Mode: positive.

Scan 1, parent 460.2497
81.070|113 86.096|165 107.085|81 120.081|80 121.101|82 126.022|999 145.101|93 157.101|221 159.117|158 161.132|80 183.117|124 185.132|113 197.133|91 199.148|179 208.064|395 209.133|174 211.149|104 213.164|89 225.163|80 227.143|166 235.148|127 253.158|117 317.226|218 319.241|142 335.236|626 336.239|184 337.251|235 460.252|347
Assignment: Tentative composition C26H38NO4S+. (p = 0.53). tR 3.2 min.
Peak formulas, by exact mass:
  460.252 = C26H38NO4S+ precursor
  337.251 = C24H33O+
  335.236 = C24H31O+
  319.241 = C24H31+
  317.226 = C24H29+
  253.158 = C18H21O+
  235.148 = C18H19+
  227.143 = C16H19O+
  225.163 = C17H21+
  213.164 = C16H21+
  211.149 = C16H19+
  209.133 = C16H17+
  208.064 = C7H14NO4S+
  199.148 = C15H19+
  197.133 = C15H17+
  185.132 = C14H17+
  183.117 = C14H15+
  161.132 = C12H17+
  159.117 = C12H15+
  157.101 = C12H13+
  145.101 = C11H13+
  126.022 = C2H8NO3S+
  121.101 = C9H13+
  120.081 = C8H10N+
  107.085 = C8H11+
  86.096 = C5H12N+
  81.070 = C6H9+

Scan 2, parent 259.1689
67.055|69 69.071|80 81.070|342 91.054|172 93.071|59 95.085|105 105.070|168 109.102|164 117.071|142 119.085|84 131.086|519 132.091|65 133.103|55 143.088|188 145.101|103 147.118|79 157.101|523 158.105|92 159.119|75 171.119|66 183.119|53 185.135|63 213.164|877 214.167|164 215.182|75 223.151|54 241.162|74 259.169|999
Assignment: Ion formula C17H23O2+; adduct and structure open. (p = 1.00). tR 3.6 min.
Peak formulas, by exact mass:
  259.169 = C17H23O2+ precursor
  213.164 = C16H21+ (loss of CH2O2)
  157.101 = C12H13+
  145.101 = C11H13+
  131.086 = C10H11+
  119.085 = C9H11+
  117.071 = C9H9+
  109.102 = C8H13+
  105.070 = C8H9+
  95.085 = C7H11+
  93.071 = C7H9+
  91.054 = C7H7+
  81.070 = C6H9+
  69.071 = C5H9+
  67.055 = C5H7+
Possible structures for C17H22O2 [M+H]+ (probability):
  CC1(C(=O)O)CCCC2(C)c3ccccc3CCC12 0.14
  other 0.86

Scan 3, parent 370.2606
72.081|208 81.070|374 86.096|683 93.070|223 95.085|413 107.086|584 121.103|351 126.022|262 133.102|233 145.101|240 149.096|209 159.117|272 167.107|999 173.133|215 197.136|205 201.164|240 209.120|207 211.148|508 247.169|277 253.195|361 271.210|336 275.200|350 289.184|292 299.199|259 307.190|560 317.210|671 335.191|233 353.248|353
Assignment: Ion formula C20H36NO5+; adduct and structure open. (p = 0.96). tR 3.3 min.
Peak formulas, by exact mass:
  317.210 = C20H29O3+ (loss of 2 H2O + NH3)
  307.190 = C18H27O4+ (loss of C2H9NO)
  299.199 = C20H27O2+ (loss of H9NO3)
  275.200 = C18H27O2+ (loss of C2H9NO3)
  253.195 = C19H25+
  201.164 = C15H21+
  173.133 = C13H17+
  167.107 = C10H15O2+
  159.117 = C12H15+
  149.096 = C10H13O+
  145.101 = C11H13+
  133.102 = C10H13+
  107.086 = C8H11+
  95.085 = C7H11+
  93.070 = C7H9+
  81.070 = C6H9+

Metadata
Source: Mus musculus
Acquired on: Q-Exactive
Preparation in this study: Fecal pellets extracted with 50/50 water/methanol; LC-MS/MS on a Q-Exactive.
Sample metadata: extract: 50/50 water/methanol; cage: 2; dose: 8 weeks; genotype: LDLR knockout; material: feces; medium: high-fat diet; latitude and longitude as deposited: 32.84 N, 117.26 W; time: collection 14; treatment: intermittent hypoxia (IHH); setting: In chamber
Title: Mouse Fecal Metabolites
